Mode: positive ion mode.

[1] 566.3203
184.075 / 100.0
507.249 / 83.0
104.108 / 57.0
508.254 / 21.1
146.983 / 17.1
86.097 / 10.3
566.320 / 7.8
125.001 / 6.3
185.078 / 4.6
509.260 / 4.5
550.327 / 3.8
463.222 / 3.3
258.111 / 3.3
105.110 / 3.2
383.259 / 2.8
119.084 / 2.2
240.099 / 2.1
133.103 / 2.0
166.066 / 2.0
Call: Ion formula C28H50NNaO7P+; adduct and structure open. RT = 6.3 min.
Annotated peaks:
86.097 C5H12N+
104.108 C5H14NO+
146.983 C2H5NaO4P+
566.320 precursor

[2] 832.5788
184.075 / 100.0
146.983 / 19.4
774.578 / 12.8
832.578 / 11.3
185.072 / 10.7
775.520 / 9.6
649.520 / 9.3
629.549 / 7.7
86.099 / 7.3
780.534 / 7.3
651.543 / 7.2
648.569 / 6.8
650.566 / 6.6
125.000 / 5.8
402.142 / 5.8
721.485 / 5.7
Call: Likely formula C48H82NO8P ([M+H]+, ion C48H83NO8P+). Class: Glycerophospholipids. RT = 8.0 min.
Annotated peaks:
125.000 C2H6O4P+
649.520 C36H74O7P+
651.543 C43H71O4+
721.485 C41H70O8P+

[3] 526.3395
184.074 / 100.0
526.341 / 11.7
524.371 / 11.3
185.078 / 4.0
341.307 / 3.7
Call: No annotation. RT = 6.9 min

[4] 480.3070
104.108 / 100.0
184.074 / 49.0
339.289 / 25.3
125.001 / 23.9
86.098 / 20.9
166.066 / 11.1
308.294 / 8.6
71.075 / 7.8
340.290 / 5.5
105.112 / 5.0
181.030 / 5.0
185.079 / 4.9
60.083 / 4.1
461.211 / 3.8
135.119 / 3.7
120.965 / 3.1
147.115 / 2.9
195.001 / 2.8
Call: Ion formula C23H47NO7P+; adduct and structure open. Class: Glycerophospholipids. RT = 6.6 min.
Annotated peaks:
86.098 C5H12N+
104.108 C5H14NO+
125.001 C2H6O4P+
166.066 C12H8N+

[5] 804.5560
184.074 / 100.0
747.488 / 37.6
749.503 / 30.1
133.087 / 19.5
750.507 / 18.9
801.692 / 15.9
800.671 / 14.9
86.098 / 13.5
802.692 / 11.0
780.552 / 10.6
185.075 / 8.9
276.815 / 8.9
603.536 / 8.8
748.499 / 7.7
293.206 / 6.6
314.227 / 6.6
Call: Fragments are those of a phosphatidylcholine. Mass fits PC 38:7, C46H78NO8P, as [M+H]+. Sum composition; the individual chains are not resolved. RT = 7.9 min.
Annotated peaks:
86.098 C5H12N+
747.488 C42H70NO8P+•
748.499 C42H71NO8P+ (loss of C4H8)
749.503 C42H72NO8P+•
750.507 C46H71O6P+•

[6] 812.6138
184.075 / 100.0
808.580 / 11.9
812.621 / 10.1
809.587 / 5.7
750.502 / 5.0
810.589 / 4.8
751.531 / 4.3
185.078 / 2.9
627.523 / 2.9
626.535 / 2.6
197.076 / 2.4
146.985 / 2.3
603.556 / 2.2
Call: Likely formula C46H86NO8P ([M+H]+, ion C46H87NO8P+). RT = 7.0 min

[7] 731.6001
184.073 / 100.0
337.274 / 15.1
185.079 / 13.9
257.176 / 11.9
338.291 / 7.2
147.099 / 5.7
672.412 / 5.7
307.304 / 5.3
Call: SM 36:1;O2, C41H83N2O6P, [M+H]+; sphingomyelin by its class-specific fragments. RT = 7.5 min.
Annotated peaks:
307.304 C21H39O+

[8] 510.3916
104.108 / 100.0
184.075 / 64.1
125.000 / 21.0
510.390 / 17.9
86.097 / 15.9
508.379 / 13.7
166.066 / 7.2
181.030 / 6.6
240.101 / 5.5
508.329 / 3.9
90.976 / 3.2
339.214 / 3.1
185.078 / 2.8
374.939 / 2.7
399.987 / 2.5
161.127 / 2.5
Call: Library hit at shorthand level: LPC O-18:0 | C26H56NO6P | [M+H]+. RT = 7.3 min.
Annotated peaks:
86.097 C5H12N+
104.108 C5H14NO+
125.000 C2H6O4P+
510.390 precursor

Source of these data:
Source: Homo sapiens
Mass spectrometer: maXis
This injection: clinical group: inflammatory bowel disease; material: blood serum
Project: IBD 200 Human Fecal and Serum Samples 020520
